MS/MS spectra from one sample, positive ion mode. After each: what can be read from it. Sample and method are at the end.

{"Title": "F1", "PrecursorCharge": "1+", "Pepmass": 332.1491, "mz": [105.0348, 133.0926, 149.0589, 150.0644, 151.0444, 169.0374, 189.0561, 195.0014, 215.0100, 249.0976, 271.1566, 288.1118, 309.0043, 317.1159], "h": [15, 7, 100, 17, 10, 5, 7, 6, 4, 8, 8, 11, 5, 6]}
[M+NH4]+ of C18H18O5: Diethylene glycol dibenzoate, O=C(OCCOCCOC(=O)c1ccccc1)c1ccccc1. Class: Benzene and substituted derivatives. (p = 0.93). tR 2.0 min.
Possible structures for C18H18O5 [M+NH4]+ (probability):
- Diethylene glycol dibenzoate, O=C(OCCOCCOC(=O)c1ccccc1)c1ccccc1 0.93
- not listed 0.07

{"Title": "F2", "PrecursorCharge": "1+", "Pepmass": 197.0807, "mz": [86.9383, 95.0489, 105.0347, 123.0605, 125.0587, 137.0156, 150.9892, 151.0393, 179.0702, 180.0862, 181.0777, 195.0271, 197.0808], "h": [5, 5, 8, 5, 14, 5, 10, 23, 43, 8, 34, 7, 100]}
C10H13O4+; most likely C10H12O4 as [M+H]+. No structure assigned. (p = 0.94). tR 2.2 min.
Possible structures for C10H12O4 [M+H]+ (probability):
- beta-Hydroxypropiovanillone, COc1cc(C(=O)CCO)ccc1O 0.05
- 5-ethoxy-2-methoxybenzoic acid, CCOc1ccc(OC)c(C(=O)O)c1 0.04
- CC1OC(=O)C2=C(O)C=CCC2C1O 0.04
- not listed 0.87

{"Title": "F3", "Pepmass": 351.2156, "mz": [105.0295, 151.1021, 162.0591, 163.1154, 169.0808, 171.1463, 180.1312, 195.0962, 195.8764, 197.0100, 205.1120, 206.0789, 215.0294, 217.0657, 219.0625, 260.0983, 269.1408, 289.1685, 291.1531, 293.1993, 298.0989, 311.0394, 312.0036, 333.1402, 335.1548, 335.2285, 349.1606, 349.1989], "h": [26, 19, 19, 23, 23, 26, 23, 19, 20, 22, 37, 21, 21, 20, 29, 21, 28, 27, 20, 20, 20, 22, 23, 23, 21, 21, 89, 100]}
Unknown. tR 3.7 min.

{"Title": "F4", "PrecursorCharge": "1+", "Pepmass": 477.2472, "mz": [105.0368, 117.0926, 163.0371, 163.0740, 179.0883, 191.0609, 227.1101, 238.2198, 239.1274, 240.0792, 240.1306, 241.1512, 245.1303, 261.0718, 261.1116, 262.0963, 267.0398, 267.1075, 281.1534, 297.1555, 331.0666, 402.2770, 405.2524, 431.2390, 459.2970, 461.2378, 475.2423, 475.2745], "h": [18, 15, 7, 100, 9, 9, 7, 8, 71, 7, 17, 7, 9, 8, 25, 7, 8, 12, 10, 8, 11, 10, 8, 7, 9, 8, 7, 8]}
C26H37O8+; most likely C13H18O4 as [2M+H]+. No structure assigned. Class: Benzene and substituted derivatives. This ion alone may not settle the call. (p = 0.90). tR 4.1 min.

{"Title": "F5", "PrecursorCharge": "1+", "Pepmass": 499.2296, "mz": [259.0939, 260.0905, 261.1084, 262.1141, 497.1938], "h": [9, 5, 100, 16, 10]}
Ion formula C26H36NaO8+; adduct and structure open. (p = 0.94). tR 4.2 min.

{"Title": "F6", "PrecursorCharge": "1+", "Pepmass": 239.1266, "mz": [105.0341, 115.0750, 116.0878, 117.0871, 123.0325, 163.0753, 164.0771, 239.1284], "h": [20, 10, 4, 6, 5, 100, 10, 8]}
C13H19O4+; most likely C13H18O4 as [M+H]+. No structure assigned. (p = 0.97). tR 4.3 min.
Possible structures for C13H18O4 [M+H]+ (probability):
- 1-(2-hydroxypropoxy)propan-2-yl benzoate, CC(O)COCC(C)OC(=O)c1ccccc1 0.30
- 3-(3-hydroxypropoxy)propyl benzoate, O=C(OCCCOCCCO)c1ccccc1 0.12
- 2-(2-hydroxypropoxy)propyl benzoate, CC(O)COC(C)COC(=O)c1ccccc1 0.06
- 1-(1-hydroxypropan-2-yloxy)propan-2-yl benzoate, CC(CO)OCC(C)OC(=O)c1ccccc1 0.06
- 2-(1-hydroxypropan-2-yloxy)propyl benzoate, CC(CO)OC(C)COC(=O)c1ccccc1 0.03
- not listed 0.43

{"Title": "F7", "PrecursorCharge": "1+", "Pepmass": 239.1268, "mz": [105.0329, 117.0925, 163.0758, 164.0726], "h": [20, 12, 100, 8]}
Peaks explained: 163.0758 C10H11O2+, 117.0925 C6H13O2+, 105.0329 C7H5O+. C13H19O4+; most likely C13H18O4 as [M+H]+. No structure assigned. Class: Benzene and substituted derivatives. (p = 0.96). tR 4.3 min.
Possible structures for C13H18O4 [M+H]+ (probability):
- 1-(2-hydroxypropoxy)propan-2-yl benzoate, CC(O)COCC(C)OC(=O)c1ccccc1 0.30
- 3-(3-hydroxypropoxy)propyl benzoate, O=C(OCCCOCCCO)c1ccccc1 0.12
- 2-(2-hydroxypropoxy)propyl benzoate, CC(O)COC(C)COC(=O)c1ccccc1 0.06
- 1-(1-hydroxypropan-2-yloxy)propan-2-yl benzoate, CC(CO)OCC(C)OC(=O)c1ccccc1 0.06
- 2-(1-hydroxypropan-2-yloxy)propyl benzoate, CC(CO)OC(C)COC(=O)c1ccccc1 0.03
- not listed 0.43

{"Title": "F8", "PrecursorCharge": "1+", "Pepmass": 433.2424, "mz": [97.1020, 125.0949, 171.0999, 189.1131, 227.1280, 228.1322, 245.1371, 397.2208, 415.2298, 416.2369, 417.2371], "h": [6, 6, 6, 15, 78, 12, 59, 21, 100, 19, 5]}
Best ion formula, uncertain: C21H37O9+. tR 4.3 min.

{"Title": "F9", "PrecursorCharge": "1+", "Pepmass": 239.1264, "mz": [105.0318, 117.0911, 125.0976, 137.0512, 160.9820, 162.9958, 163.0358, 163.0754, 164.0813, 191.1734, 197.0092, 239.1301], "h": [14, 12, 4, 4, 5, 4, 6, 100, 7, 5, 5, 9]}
C13H19O4+; most likely C13H18O4 as [M+H]+. No structure assigned. Class: Benzene and substituted derivatives. (p = 0.96). tR 4.6 min.
Possible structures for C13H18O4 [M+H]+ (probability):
- 1-(2-hydroxypropoxy)propan-2-yl benzoate, CC(O)COCC(C)OC(=O)c1ccccc1 0.30
- 3-(3-hydroxypropoxy)propyl benzoate, O=C(OCCCOCCCO)c1ccccc1 0.12
- 2-(2-hydroxypropoxy)propyl benzoate, CC(O)COC(C)COC(=O)c1ccccc1 0.06
- 1-(1-hydroxypropan-2-yloxy)propan-2-yl benzoate, CC(CO)OCC(C)OC(=O)c1ccccc1 0.06
- 2-(1-hydroxypropan-2-yloxy)propyl benzoate, CC(CO)OC(C)COC(=O)c1ccccc1 0.03
- not listed 0.43

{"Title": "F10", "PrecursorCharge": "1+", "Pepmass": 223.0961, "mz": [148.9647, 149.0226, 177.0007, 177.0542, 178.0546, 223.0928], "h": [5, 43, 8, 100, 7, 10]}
[M+H]+ of C12H14O4: Diethyl phthalate, CCOC(=O)c1ccccc1C(=O)OCC. (p = 0.94). tR 4.6 min.
Possible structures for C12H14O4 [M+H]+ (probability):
- Diethyl phthalate, CCOC(=O)c1ccccc1C(=O)OCC 0.94
- not listed 0.06

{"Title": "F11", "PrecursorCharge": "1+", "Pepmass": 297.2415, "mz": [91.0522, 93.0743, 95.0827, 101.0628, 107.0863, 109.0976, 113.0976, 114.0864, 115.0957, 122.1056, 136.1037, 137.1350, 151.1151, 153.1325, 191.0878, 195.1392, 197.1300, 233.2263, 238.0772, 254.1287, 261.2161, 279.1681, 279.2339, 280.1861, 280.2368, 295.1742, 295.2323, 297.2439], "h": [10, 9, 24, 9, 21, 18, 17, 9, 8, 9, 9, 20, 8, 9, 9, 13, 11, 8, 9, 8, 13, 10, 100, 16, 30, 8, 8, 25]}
Main product ions: 279.2339 C18H31O2+, 195.1392 C12H19O2+, 113.0976 C7H13O+, 107.0863 C8H11+. Ion formula C18H33O3+; adduct and structure open. (p = 0.91). tR 4.8 min.
Possible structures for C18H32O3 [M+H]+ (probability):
- Rhizobialide, CCCCCCC(=O)CCCCCCCC1CCC(=O)O1 0.10
- not listed 0.90

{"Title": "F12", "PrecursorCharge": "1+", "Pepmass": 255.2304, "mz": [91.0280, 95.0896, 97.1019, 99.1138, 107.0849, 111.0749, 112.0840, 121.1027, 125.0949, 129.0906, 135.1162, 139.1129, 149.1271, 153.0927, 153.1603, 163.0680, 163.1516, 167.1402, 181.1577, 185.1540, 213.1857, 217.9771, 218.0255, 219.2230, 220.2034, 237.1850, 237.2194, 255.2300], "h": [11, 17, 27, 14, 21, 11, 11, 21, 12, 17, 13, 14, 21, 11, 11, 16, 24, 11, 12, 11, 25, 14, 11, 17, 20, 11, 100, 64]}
Fragment formulas: 237.2194 C16H29O+, 97.1019 C7H13+. Ion formula C16H31O2+; adduct and structure open. (p = 1.00). tR 5.7 min.

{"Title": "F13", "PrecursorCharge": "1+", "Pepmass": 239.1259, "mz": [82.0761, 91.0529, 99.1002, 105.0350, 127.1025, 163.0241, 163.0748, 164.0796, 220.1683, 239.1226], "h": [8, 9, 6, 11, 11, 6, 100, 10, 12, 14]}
C13H19O4+; most likely C13H18O4 as [M+H]+. No structure assigned. (p = 0.95). tR 5.7 min.
Possible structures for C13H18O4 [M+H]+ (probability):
- 1-(2-hydroxypropoxy)propan-2-yl benzoate, CC(O)COCC(C)OC(=O)c1ccccc1 0.30
- 3-(3-hydroxypropoxy)propyl benzoate, O=C(OCCCOCCCO)c1ccccc1 0.12
- 2-(2-hydroxypropoxy)propyl benzoate, CC(O)COC(C)COC(=O)c1ccccc1 0.06
- 1-(1-hydroxypropan-2-yloxy)propan-2-yl benzoate, CC(CO)OCC(C)OC(=O)c1ccccc1 0.06
- 2-(1-hydroxypropan-2-yloxy)propyl benzoate, CC(CO)OC(C)COC(=O)c1ccccc1 0.03
- not listed 0.43

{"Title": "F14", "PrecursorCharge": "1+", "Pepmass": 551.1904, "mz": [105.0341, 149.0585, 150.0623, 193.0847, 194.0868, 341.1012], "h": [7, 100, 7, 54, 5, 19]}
C30H31O10+; most likely C30H30O10 as [M+H]+. No structure assigned. Class: Benzene and substituted derivatives. (p = 0.98). tR 6.0 min.
Possible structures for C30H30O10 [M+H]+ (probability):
- O=C(OCCOCCOC(=O)c1ccccc1C(=O)OCCOCCOC(=O)c1ccccc1)c1ccccc1 (in silico) 0.22
- not listed 0.78

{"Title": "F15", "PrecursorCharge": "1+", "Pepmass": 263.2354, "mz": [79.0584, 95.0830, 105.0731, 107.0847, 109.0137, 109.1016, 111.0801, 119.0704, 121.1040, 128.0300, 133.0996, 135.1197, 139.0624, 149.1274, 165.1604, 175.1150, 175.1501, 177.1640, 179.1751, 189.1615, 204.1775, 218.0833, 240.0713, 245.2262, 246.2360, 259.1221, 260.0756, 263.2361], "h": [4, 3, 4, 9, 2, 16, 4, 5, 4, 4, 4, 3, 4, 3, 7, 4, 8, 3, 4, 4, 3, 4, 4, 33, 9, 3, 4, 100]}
Ion formula C18H31O+; adduct and structure open. (p = 0.99). tR 6.2 min.

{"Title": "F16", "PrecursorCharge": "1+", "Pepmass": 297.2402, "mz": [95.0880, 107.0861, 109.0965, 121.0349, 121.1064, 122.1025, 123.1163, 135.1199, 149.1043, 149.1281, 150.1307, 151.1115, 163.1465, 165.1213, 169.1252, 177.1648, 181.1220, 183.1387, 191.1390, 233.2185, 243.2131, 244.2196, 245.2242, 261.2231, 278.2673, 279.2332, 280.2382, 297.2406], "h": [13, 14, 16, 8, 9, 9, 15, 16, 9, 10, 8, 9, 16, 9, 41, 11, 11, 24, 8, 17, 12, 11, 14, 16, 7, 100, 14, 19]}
Ion formula C18H33O3+; adduct and structure open. (p = 0.97). tR 6.5 min.

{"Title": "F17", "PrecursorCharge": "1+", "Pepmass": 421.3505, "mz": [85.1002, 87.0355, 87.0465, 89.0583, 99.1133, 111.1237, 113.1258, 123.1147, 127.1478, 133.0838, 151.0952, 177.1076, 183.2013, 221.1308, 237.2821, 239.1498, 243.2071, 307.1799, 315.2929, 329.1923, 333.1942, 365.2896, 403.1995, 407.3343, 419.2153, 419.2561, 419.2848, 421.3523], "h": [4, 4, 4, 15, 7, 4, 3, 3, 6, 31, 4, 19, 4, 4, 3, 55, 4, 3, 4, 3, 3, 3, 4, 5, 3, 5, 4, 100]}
C23H49O6+; most likely C23H48O6 as [M+H]+. No structure assigned. Class: Organooxygen compounds. (p = 0.95). tR 6.6 min.
Possible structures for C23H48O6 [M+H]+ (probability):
- 2-[2-[2-[2-(2-tridecoxyethoxy)ethoxy]ethoxy]ethoxy]ethanol, CCCCCCCCCCCCCOCCOCCOCCOCCOCCO 0.38
- CCCCCCCOCCOCCOCCOCCOCCOCCCCCC 0.09
- CCCCCCCCOCCOCCOCCOCCOCCOCCCCC 0.04
- CCCCCCCCC(CCCC)OCCOCCOCCOCCOCCO 0.03
- CCCCCCCC(CCCCC)OCCOCCOCCOCCOCCO 0.03
- not listed 0.43

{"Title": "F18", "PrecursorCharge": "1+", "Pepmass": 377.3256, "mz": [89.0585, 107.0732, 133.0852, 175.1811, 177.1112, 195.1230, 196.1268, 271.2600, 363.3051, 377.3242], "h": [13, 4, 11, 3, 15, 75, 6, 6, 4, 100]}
C21H45O5+; most likely C21H44O5 as [M+H]+. No structure assigned. (p = 0.91). tR 6.6 min.
Possible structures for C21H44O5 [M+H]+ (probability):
- 2-[2-[2-(2-tridecoxyethoxy)ethoxy]ethoxy]ethanol, CCCCCCCCCCCCCOCCOCCOCCOCCO 0.43
- 2-[2-[2-[2-(11-methyldodecoxy)ethoxy]ethoxy]ethoxy]ethanol, CC(C)CCCCCCCCCCOCCOCCOCCOCCO 0.05
- not listed 0.52

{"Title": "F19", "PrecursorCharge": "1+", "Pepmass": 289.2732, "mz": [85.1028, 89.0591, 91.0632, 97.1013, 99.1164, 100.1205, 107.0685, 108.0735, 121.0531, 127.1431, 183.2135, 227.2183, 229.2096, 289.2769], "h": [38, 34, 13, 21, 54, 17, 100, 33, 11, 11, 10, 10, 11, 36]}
Fragments: 107.0685 C4H11O3+, 99.1164 C7H15+, 97.1013 C7H13+, 85.1028 C6H13+. C17H37O3+; most likely C17H36O3 as [M+H]+. No structure assigned. (p = 0.94). tR 6.7 min.
Possible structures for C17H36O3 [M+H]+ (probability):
- 2-(2-tridecoxyethoxy)ethanol, CCCCCCCCCCCCCOCCOCCO 0.39
- 2-[2-(11-methyldodecoxy)ethoxy]ethanol, CC(C)CCCCCCCCCCOCCOCCO 0.04
- not listed 0.57

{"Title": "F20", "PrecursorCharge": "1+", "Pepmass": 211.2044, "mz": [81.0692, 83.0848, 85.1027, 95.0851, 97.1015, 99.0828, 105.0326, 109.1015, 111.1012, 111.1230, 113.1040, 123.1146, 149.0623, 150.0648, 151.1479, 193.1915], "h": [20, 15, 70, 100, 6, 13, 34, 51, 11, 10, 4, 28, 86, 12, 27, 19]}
Ion formula C14H27O+; adduct and structure open. (p = 0.99). tR 7.0 min.
Possible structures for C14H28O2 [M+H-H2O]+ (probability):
- Myristic acid, CCCCCCCCCCCCCC(=O)O 0.30
- 1-hydroxytetradecan-4-one, CCCCCCCCCCC(=O)CCCO 0.04
- not listed 0.66

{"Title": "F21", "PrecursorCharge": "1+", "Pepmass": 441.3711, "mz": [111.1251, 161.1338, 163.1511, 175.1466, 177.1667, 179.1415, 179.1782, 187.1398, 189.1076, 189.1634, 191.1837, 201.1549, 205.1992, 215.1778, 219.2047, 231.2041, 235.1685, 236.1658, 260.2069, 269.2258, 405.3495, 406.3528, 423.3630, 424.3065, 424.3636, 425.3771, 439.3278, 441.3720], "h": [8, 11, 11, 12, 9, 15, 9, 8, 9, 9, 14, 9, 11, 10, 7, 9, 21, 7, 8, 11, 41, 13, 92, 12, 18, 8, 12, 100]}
Ion formula C30H49O2+; adduct and structure open. (p = 0.98). tR 7.6 min.
Possible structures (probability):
- soyasapogenol B, CC1(C)CC(O)C2(C)CCC3(C)C(=CCC4C5(C)CCC(O)C(C)(CO)C5CCC43C)C2C1 as [M+H-H2O]+ 0.09
- Daturaolone, CC1(C)CCC2(C)CCC3(C)C(=CCC4C5(C)CCC(=O)C(C)(C)C5C(O)CC43C)C2C1 as [M+H]+ 0.03
- not listed 0.88

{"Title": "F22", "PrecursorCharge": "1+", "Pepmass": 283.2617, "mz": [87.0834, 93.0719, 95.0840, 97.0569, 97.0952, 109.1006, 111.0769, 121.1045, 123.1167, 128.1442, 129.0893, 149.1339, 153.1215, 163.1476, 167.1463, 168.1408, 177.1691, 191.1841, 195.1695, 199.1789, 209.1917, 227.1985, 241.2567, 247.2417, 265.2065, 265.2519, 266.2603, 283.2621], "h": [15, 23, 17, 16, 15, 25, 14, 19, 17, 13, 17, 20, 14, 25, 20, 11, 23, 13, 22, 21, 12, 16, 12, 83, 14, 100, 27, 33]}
Fragment formulas: 265.2519 C18H33O+, 247.2417 C18H31+, 149.1339 C11H17+, 123.1167 C9H15+, 109.1006 C8H13+, 95.0840 C7H11+. Ion formula C18H35O2+; adduct and structure open. (p = 1.00). tR 7.7 min.

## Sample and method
Source given for the study: environmental samples
Instrument: maXis
Run details: method: reverse phase C18, positive ESI, maXis II; setting: temperate forest facility; material: soil swab near human cadaver; treatment: cadaver decomposition
Study: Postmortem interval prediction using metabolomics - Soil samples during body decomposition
